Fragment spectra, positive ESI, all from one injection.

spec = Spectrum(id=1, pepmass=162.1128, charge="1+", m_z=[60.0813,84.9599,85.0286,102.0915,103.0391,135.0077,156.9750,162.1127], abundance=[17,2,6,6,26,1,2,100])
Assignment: Fragments: 103.0391 C4H7O3+, 102.0915 C5H12NO+, 85.0286 C4H5O2+, 60.0813 C3H10N+. The ion is C7H16NO3+. Confidence 1.00. RT = 0.3 min

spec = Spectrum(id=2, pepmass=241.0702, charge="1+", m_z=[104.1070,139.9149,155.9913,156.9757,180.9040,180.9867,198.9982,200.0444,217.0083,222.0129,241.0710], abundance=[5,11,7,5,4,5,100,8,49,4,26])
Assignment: Unknown. RT = 0.3 min

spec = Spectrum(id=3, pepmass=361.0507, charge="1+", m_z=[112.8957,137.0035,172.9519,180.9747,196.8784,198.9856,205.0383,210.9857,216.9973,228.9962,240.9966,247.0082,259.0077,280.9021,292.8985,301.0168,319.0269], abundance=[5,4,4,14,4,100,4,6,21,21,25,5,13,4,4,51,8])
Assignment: Unknown. RT = 0.3 min

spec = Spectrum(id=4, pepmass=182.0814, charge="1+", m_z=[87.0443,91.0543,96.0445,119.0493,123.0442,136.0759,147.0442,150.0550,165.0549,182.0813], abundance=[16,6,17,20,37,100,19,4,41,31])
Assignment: Peaks explained: 165.0549 C9H9O3+, 136.0759 C8H10NO+, 123.0442 C7H7O2+, 119.0493 C8H7O+. Putatively Tyrosine (C9H11NO3, [M+H]+): NC(Cc1ccc(O)cc1)C(=O)O Stereochemistry is not determined. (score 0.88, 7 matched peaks). RT = 0.3 min

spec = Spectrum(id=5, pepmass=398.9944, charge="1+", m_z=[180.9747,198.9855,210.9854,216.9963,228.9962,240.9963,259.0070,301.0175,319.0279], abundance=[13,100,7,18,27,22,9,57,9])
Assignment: Not annotated. RT = 0.4 min

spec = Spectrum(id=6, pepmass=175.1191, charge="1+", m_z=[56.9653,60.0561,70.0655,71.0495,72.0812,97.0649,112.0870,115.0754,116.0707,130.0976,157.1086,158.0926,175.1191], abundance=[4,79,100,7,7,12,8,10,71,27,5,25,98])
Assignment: Fragment formulas: 130.0976 C5H12N3O+, 116.0707 C5H10NO2+, 70.0655 C4H8N+. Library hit: Arginine; C6H14N4O2; [M+H]+; C(CCNC(=N)N)C(N)C(=O)O. Stereochemistry is not determined. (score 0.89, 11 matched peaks). RT = 0.4 min

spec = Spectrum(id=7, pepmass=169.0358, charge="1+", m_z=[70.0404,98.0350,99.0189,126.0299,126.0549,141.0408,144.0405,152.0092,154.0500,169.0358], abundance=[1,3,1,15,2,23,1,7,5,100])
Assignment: [M+H]+ of Uric acid (C5H4N4O3); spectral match. c1(=O)[nH]c(=O)c2[nH]c(=O)[nH]c2[nH]1. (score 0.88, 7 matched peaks). RT = 0.4 min

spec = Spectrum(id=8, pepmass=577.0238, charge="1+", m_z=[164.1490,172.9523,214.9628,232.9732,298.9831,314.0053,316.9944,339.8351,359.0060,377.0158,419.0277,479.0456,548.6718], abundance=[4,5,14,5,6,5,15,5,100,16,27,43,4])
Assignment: No annotation. RT = 0.4 min

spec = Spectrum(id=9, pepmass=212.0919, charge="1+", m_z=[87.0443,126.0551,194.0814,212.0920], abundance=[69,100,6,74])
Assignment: C10H14NO4+; most likely C10H13NO4 as [M+H]+. No structure assigned. Confidence 0.91. RT = 0.4 min.
Candidates for C10H13NO4 [M+H]+, with the chance of each: 4-(3-hydroxy-2-methyl-4-oxo-1-pyridinyl)butanoic acid, Cc1c(O)c(=O)ccn1CCCC(=O)O (0.12) | 4-[5-hydroxy-2-(hydroxymethyl)pyridin-1-ium-1-yl]butanoate, O=C([O-])CCC[n+]1cc(O)ccc1CO (0.04) | not listed (0.84)

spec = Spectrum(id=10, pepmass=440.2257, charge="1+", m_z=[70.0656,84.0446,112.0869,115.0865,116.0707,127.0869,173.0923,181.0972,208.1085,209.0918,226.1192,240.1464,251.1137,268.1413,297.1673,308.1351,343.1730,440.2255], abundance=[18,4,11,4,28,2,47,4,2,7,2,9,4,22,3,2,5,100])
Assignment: C18H30N7O6+; most likely C18H29N7O6 as [M+H]+. No structure assigned. Confidence 0.99. RT = 0.4 min.
Candidates for C18H29N7O6 [M+H]+, with the chance of each: N=C(N)NCCCC(NC(=O)C1CCC(=O)N1)C(=O)NCC(=O)N1CCCC1C(=O)O (in silico) (0.21) | not listed (0.79)

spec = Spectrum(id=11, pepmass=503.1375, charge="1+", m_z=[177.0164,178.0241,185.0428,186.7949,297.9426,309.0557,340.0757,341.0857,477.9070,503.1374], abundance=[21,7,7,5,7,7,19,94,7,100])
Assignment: C19H28NaO14+; most likely C19H28O14 as [M+Na]+. No structure assigned. Confidence 0.97. RT = 0.4 min.
Candidates for C19H28O14 [M+Na]+, with the chance of each: COc1cc(O)cc(OC2OC(CO)C(O)C(O)C2O)c1OC1OC(CO)C(O)C(O)C1O (in silico) (0.11) | COc1c(OC2OC(CO)C(O)C(O)C2O)ccc(OC2OC(CO)C(O)C(O)C2O)c1O (in silico) (0.04) | COc1cc(OC2OC(CO)C(O)C(O)C2O)cc(O)c1OC1OC(CO)C(O)C(O)C1O (in silico) (0.04) | not listed (0.81)

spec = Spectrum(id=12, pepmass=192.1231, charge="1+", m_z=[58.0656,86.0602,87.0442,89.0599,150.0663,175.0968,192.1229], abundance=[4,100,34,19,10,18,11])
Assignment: The ion is C8H18NO4+. Confidence 1.00. RT = 0.5 min

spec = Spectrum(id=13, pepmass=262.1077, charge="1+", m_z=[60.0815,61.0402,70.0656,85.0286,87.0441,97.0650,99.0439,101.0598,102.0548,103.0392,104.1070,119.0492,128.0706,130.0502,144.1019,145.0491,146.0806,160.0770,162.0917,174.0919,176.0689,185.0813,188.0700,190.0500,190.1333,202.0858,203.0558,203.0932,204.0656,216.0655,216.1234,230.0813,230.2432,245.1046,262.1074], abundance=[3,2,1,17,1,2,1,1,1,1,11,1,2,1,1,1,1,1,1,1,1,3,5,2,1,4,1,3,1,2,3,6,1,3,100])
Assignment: The ion is C14H16NO4+. Confidence 0.92. RT = 0.5 min

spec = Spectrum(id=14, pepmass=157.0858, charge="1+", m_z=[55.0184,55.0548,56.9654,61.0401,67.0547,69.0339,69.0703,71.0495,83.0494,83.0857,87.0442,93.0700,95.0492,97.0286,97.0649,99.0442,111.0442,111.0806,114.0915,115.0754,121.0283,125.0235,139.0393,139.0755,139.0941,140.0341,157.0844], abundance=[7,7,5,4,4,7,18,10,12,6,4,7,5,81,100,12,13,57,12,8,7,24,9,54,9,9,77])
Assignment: Not annotated. RT = 0.5 min

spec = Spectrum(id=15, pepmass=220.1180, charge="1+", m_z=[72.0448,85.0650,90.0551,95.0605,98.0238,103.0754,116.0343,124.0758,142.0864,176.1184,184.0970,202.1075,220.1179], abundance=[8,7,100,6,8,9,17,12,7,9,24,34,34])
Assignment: pantothenic acid, C9H17NO5, [M+H]+, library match (level 2). SMILES CC(C)(CO)C(O)C(=O)NCCC(=O)O. RT = 0.5 min

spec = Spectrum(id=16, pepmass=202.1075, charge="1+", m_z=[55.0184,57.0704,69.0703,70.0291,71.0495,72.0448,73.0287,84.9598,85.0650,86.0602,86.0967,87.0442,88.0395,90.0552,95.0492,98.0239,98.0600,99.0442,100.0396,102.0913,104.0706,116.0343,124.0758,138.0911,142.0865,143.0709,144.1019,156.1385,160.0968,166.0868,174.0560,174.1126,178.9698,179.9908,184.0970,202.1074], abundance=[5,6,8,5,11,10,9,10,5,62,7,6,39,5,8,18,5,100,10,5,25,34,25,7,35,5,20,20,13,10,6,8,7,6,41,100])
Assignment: Main product ions: 99.0442 C5H7O2+, 86.0602 C4H8NO+. The ion is C9H16NO4+. Confidence 1.00. RT = 0.5 min

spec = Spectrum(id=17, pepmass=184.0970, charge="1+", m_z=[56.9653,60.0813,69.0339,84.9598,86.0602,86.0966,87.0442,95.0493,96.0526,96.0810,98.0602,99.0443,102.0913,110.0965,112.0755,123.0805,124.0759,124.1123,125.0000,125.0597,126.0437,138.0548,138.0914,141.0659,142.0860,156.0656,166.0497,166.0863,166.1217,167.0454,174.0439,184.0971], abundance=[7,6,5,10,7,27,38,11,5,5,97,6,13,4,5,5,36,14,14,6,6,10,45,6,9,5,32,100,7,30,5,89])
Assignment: The ion is C9H14NO3+. Confidence 1.00. RT = 0.5 min

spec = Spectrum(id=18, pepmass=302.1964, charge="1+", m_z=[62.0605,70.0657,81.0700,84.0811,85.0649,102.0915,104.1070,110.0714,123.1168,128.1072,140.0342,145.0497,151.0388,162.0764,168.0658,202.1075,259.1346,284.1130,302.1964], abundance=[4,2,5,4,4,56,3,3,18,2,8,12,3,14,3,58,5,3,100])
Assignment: Fragment formulas: 202.1075 C9H16NO4+, 162.0764 C6H12NO4+, 123.1168 C9H15+, 102.0915 C5H12NO+. C15H28NO5+; most likely C15H27NO5 as [M+H]+. No structure assigned. Confidence 0.96. RT = 0.5 min.
Candidates for C15H27NO5 [M+H]+, with the chance of each: CC1(C)CC(O)CC(C)(C)N1CCOC(=O)CCC(=O)O (0.30) | CC1(C)CC(OC(=O)CCC(=O)O)CC(C)(C)N1CCO (0.30) | not listed (0.40)

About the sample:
Organism: Homo sapiens
Instrument: Q Exactive
Study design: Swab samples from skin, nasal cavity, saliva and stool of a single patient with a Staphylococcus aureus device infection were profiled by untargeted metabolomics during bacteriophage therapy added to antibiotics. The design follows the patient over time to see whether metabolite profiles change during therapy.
Material: saliva swab
Clinical group: Staphylococcus aureus device infection
Extract: methanol-water (4:1)
Time: day 22
Method: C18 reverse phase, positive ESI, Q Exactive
Treatment: bacteriophage therapy with antibiotics
Data set: Bacteriophage
Tags: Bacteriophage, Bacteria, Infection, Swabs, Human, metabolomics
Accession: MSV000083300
